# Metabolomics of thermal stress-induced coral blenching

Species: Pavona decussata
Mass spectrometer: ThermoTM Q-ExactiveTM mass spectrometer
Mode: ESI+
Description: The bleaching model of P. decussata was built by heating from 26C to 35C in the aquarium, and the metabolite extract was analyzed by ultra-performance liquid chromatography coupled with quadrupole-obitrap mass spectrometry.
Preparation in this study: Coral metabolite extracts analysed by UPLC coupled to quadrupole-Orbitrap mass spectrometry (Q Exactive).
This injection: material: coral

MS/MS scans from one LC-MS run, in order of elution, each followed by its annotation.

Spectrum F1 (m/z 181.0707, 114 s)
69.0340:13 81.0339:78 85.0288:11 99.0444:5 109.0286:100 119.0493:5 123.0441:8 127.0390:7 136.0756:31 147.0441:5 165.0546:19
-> The ion is C6H13O6+. Likely class: Organooxygen compounds. Confidence 1.00.
Assigned peaks: 127.0390 C6H7O3+; 109.0286 C6H5O2+; 99.0444 C5H7O2+; 85.0288 C4H5O2+; 81.0339 C5H5O+; 69.0340 C4H5O+

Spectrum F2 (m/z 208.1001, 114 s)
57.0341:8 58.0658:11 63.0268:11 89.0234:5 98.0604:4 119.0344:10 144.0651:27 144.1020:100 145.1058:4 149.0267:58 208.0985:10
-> Best ion formula, uncertain: C8H18NO3S+. Confidence 0.75.
Assigned peaks: 208.0985 C8H18NO3S+ precursor; 149.0267 C5H9O3S+; 144.1020 C7H14NO2+; 144.0651 C6H10NO3+; 98.0604 C5H8NO+; 89.0234 C3H5O3+; 63.0268 C2H7S+; 58.0658 C3H8N+; 57.0341 C3H5O+

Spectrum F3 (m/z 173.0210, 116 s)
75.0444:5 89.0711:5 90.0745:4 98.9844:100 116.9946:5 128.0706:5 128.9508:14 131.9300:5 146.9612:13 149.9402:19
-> C3H10O6P+; most likely C3H9O6P as [M+H]+. No structure assigned. Confidence 0.96.
Structure candidates for C3H9O6P [M+H]+, most likely first: Glycerol 3-phosphate, O=P(O)(O)OCC(O)CO, p=0.35; Glycerol 2-phosphate, O=P(O)(O)OC(CO)CO, p=0.17; 1,2-dihydroxypropyl dihydrogen phosphate, CC(O)C(O)OP(=O)(O)O, p=0.04; 1,1-dihydroxypropan-2-yl dihydrogen phosphate, CC(OP(=O)(O)O)C(O)O, p=0.04; something else, p=0.40
Assigned peaks: 116.9946 H6O5P+; 98.9844 H4O4P+; 75.0444 C3H7O2+

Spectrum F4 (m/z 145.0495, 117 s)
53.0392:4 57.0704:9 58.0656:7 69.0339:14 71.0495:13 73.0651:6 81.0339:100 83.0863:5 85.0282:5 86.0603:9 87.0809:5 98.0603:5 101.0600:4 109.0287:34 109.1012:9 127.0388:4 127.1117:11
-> The ion is C6H9O4+. Confidence 1.00.
Assigned peaks: 127.0388 C6H7O3+; 109.0287 C6H5O2+; 101.0600 C5H9O2+; 85.0282 C4H5O2+; 81.0339 C5H5O+; 73.0651 C4H9O+; 71.0495 C4H7O+; 69.0339 C4H5O+; 57.0704 C4H9+; 53.0392 C4H5+

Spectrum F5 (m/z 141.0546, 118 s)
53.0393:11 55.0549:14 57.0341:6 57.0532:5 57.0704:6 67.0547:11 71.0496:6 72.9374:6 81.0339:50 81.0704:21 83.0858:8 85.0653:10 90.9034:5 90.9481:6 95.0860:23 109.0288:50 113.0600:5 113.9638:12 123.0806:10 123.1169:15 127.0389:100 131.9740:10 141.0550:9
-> The ion is C7H9O3+. Confidence 1.00.
Structure candidates for C7H8O3 [M+H]+, most likely first: COCc1ccc(C=O)o1, p=0.03; methyl 2-oxabicyclo[3.1.0]hex-3-ene-4-carboxylate, COC(=O)C1=COC2CC12, p=0.03; methyl 2-methyl-3-oxocyclobutene-1-carboxylate, COC(=O)C1=C(C)C(=O)C1, p=0.03; methyl 5-oxocyclopentene-1-carboxylate, COC(=O)C1=CCCC1=O, p=0.03; something else, p=0.88
Assigned peaks: 141.0550 C7H9O3+ precursor; 127.0389 C6H7O3+; 113.0600 C6H9O2+; 109.0288 C6H5O2+; 85.0653 C5H9O+; 81.0339 C5H5O+; 71.0496 C4H7O+; 67.0547 C5H7+; 57.0704 C4H9+; 57.0341 C3H5O+; 55.0549 C4H7+; 53.0393 C4H5+

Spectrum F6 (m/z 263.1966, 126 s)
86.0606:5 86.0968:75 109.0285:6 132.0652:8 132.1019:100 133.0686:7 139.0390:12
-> The ion is C12H27N2O4+. Likely class: Carboxylic acids and derivatives. Confidence 1.00.
Assigned peaks: 139.0390 C7H7O3+; 132.1019 C6H14NO2+; 132.0652 C5H10NO3+; 109.0285 C6H5O2+; 86.0968 C5H12N+; 86.0606 C4H8NO+

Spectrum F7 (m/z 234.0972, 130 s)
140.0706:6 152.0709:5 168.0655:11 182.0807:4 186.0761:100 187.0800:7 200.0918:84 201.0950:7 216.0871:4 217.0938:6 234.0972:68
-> C9H16NO6+; most likely C9H15NO6 as [M+H]+. No structure assigned. Confidence 0.76.
Assigned peaks: 234.0972 C9H16NO6+ precursor; 216.0871 C9H14NO5+; 186.0761 C8H12NO4+; 168.0655 C8H10NO3+; 152.0709 C8H10NO2+; 140.0706 C7H10NO2+

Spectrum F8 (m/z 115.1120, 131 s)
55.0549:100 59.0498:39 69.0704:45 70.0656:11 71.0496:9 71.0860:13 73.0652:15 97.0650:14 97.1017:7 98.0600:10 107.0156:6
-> C7H15O+ fits the precursor and fragments; [M+H]+ of C7H14O. Structure not assigned.
Assigned peaks: 97.1017 C7H13+; 73.0652 C4H9O+; 71.0860 C5H11+; 71.0496 C4H7O+; 69.0704 C5H9+; 59.0498 C3H7O+; 55.0549 C4H7+
